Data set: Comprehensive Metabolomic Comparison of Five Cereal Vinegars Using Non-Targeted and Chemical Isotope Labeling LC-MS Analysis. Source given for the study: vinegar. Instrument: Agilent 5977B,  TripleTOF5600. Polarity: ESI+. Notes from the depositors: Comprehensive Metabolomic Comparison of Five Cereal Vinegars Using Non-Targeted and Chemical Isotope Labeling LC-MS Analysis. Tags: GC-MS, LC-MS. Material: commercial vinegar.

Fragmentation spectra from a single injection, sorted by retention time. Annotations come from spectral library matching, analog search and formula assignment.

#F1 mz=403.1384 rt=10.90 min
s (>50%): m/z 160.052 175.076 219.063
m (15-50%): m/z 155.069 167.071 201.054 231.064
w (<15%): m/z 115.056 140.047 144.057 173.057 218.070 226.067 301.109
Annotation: Likely formula C21H22O8 ([M+H]+, ion C21H23O8+). Estimated probability 0.94.
Annotated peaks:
  140.047: C7H8O3+•
  144.057: C10H8O+•
  160.052: C10H8O2+•
  167.071: C9H11O3+
  175.076: C11H11O2+
  201.054: C12H9O3+
  231.064: C13H11O4+
  301.109: C17H17O5+

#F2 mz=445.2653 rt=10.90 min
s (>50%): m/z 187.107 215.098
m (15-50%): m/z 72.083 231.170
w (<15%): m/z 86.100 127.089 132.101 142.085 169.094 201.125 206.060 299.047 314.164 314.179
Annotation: Likely formula C20H36N4O7 ([M+H]+, ion C20H37N4O7+). Likely class: Polypeptides. Estimated probability 0.95.
Annotated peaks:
  187.107: C8H15N2O3+
  201.125: C9H17N2O3+
  206.060: C14H8NO+
  215.098: C4H15N4O6+
  231.170: C11H23N2O3+
  314.164: C18H22N2O3+•

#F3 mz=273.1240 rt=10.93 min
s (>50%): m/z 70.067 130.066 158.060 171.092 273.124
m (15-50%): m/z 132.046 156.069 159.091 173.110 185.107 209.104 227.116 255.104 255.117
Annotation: Likely formula C15H16N2O3 ([M+H]+, ion C15H17N2O3+). Estimated probability 0.94.
Annotated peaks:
  130.066: C9H8N+
  156.069: C10H8N2+•
  158.060: C10H8NO+
  159.091: C10H11N2+
  171.092: C11H11N2+
  185.107: C12H13N2+
  209.104: C11H15NO3+•
  273.124: precursor

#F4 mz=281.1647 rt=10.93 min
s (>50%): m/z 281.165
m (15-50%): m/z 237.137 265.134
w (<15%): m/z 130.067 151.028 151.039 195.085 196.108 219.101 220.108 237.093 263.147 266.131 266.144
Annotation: No confident match or formula.

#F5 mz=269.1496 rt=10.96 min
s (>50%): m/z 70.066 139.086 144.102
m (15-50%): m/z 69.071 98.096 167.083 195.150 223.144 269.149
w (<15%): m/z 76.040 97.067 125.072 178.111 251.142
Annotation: Likely formula C13H20N2O4 ([M+H]+, ion C13H21N2O4+). Estimated probability 0.98.
Annotated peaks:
  76.040: C2H6NO2+
  98.096: C6H12N+
  125.072: C6H9N2O+
  139.086: C7H11N2O+
  144.102: C7H14NO2+
  167.083: C8H11N2O2+
  195.150: C11H19N2O+
  223.144: C12H19N2O2+
  269.149: precursor

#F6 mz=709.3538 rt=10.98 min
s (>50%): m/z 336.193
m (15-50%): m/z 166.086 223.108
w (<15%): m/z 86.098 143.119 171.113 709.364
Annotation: Unknown.

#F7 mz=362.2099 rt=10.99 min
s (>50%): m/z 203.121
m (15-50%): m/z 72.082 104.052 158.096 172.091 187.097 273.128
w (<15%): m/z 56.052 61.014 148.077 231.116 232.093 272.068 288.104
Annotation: Likely formula C16H31N3O4S ([M+H]+, ion C16H32N3O4S+). Estimated probability 0.92.
Annotated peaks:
  72.082: C4H10N+
  104.052: C4H10NS+
  148.077: C9H10NO+
  158.096: C11H12N+
  172.091: C7H14N3S+
  187.097: C9H15O4+
  203.121: C9H19N2OS+
  231.116: C10H19N2O2S+
  273.128: C12H21N2O3S+

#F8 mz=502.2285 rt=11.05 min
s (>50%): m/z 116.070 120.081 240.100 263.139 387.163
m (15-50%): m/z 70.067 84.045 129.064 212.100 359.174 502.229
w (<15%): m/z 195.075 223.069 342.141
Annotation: Likely formula C24H31N5O7 ([M+H]+, ion C24H32N5O7+). Estimated probability 0.99.
Structure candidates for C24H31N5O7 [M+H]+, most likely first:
  NC(=O)CCC(NC(=O)C1CCC(=O)N1)C(=O)NC(Cc1ccccc1)C(=O)N1CCCC1C(=O)O (in silico): 0.17
  none of these: 0.83
Annotated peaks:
  84.045: C4H6NO+
  116.070: C5H10NO2+
  120.081: C8H10N+
  263.139: C14H19N2O3+
  342.141: C13H20N5O6+
  502.229: precursor

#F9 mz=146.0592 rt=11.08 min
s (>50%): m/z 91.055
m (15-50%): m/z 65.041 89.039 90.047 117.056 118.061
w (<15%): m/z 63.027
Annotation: Tentative composition C9H8NO+. May be an in-source fragment. Estimated probability 0.82.
Annotated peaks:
  89.039: C7H5+
  90.047: C7H6+•
  91.055: C7H7+

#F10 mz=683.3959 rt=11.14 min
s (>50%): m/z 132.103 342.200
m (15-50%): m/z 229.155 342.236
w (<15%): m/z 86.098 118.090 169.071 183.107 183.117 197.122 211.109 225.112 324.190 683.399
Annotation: Ion formula C32H55N6O10+; adduct and structure open. Estimated probability 0.94.
Annotated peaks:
  86.098: C5H12N+
  132.103: C6H14NO2+
  169.071: C5H13O6+
  183.117: C14H15+
  211.109: C10H15N2O3+
  225.112: C12H17O4+
  229.155: C11H21N2O3+
  342.200: C11H28N5O7+
  342.236: C12H32N5O6+
  683.399: precursor

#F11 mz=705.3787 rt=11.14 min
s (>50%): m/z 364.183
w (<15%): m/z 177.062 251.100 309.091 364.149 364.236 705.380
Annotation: Ion formula C32H54N6NaO10+; adduct and structure open. Another ion of the same compound would help confirm this. Estimated probability 0.92.
Annotated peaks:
  177.062: C4H9N4O4+
  705.380: precursor

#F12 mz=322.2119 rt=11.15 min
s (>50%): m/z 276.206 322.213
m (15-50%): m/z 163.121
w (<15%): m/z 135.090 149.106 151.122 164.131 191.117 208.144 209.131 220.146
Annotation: Ion formula C17H28N3O3+; adduct and structure open. Estimated probability 0.95.
Annotated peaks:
  151.122: C9H15N2+
  164.131: C10H16N2+•
  191.117: C11H15N2O+
  208.144: C11H18N3O+
  220.146: C12H18N3O+
  276.206: C16H26N3O+
  322.213: precursor

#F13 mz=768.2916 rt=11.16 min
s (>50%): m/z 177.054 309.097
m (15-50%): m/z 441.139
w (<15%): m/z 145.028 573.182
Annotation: Likely formula C32H46O20 ([M+NH4]+, ion C32H50NO20+). Likely class: Cinnamic acids and derivatives. Estimated probability 0.96.
Annotated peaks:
  145.028: C9H5O2+
  177.054: C10H9O3+
  309.097: C15H17O7+
  441.139: C20H25O11+
  573.182: C25H33O15+

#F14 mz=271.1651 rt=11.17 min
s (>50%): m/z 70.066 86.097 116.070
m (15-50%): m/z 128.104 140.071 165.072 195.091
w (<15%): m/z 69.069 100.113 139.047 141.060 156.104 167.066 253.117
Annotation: Likely formula C13H22N2O4 ([M+H]+, ion C13H23N2O4+). Likely class: Carboxylic acids and derivatives. Estimated probability 0.97.
Structure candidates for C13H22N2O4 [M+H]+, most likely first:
  CC(=O)NC(CC(C)C)C(=O)N1CCCC1C(=O)O: 0.18
  CCC(C)C(NC(C)=O)C(=O)N1CCCC1C(=O)O (in silico): 0.03
  none of these: 0.79
Annotated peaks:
  70.066: C4H8N+
  86.097: C5H12N+
  100.113: C6H14N+
  116.070: C5H10NO2+
  140.071: C7H10NO2+

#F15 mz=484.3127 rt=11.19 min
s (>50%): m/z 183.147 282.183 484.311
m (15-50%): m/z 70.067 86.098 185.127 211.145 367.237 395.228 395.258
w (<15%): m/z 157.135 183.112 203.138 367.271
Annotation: Likely formula C23H41N5O6 ([M+H]+, ion C23H42N5O6+). Estimated probability 0.92.
Annotated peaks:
  183.112: C7H13N5O+•
  203.138: C9H19N2O3+
  211.145: C11H19N2O2+
  282.183: C14H24N3O3+
  367.271: C19H35N4O3+
  395.228: C19H31N4O5+
  484.311: precursor

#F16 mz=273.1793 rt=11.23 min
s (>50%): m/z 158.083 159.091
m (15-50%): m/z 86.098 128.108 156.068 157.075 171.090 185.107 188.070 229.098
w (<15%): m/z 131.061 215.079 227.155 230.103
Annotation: Likely formula C13H24N2O4 ([M+H]+, ion C13H25N2O4+). Likely class: Carboxylic acids and derivatives. Estimated probability 0.97.
Annotated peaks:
  86.098: C5H12N+
  128.108: C7H14NO+
  131.061: C8H7N2+
  157.075: C10H9N2+
  158.083: C10H10N2+•
  159.091: C10H11N2+
  185.107: C12H13N2+

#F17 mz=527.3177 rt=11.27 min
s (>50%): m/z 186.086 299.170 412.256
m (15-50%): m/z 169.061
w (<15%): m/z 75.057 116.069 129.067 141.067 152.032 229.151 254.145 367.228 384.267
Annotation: Likely formula C24H42N6O7 ([M+H]+, ion C24H43N6O7+). Estimated probability 0.99.
Annotated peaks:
  129.067: C5H9N2O2+
  141.067: C6H9N2O2+
  169.061: C7H9N2O3+
  254.145: C7H20N5O5+
  299.170: C13H23N4O4+
  367.228: C13H31N6O6+
  384.267: C23H34N3O2+
  412.256: C19H34N5O5+

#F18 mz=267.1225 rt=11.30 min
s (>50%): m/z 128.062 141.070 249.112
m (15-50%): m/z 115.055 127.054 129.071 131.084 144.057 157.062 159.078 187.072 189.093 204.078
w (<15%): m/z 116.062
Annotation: Likely formula C14H18O5 ([M+H]+, ion C14H19O5+). Estimated probability 0.94.
Annotated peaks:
  115.055: C9H7+
  116.062: C9H8+•
  127.054: C10H7+
  128.062: C10H8+•
  129.071: C10H9+
  141.070: C11H9+
  144.057: C10H8O+•
  204.078: C12H12O3+•
  249.112: C14H17O4+

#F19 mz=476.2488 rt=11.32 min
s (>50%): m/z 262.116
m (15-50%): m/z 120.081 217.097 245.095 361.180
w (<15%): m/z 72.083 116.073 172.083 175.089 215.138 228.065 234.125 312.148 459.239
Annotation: Likely formula C23H33N5O6 ([M+H]+, ion C23H34N5O6+). Estimated probability 0.94.
Structure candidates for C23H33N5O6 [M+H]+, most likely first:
  CC(C)C(NC(=O)C(CC(N)=O)NC(=O)C(N)Cc1ccccc1)C(=O)N1CCCC1C(=O)O (in silico): 0.21
  none of these: 0.79
Annotated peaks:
  120.081: C8H10N+
  172.083: C5H10N5O2+
  217.097: C12H13N2O2+
  234.125: C12H16N3O2+
  361.180: C22H23N3O2+•

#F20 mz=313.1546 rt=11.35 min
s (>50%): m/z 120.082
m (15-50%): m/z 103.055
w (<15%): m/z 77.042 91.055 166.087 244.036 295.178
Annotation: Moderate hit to Phe-Phe, NC(Cc1ccccc1)C(=O)NC(Cc1ccccc1)C(=O)O; C18H20N2O3 as [M+H]+. The formula is firmer than the structure.
Annotated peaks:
  91.055: C7H7+
  103.055: C8H7+
  120.082: C8H10N+
  166.087: C9H12NO2+
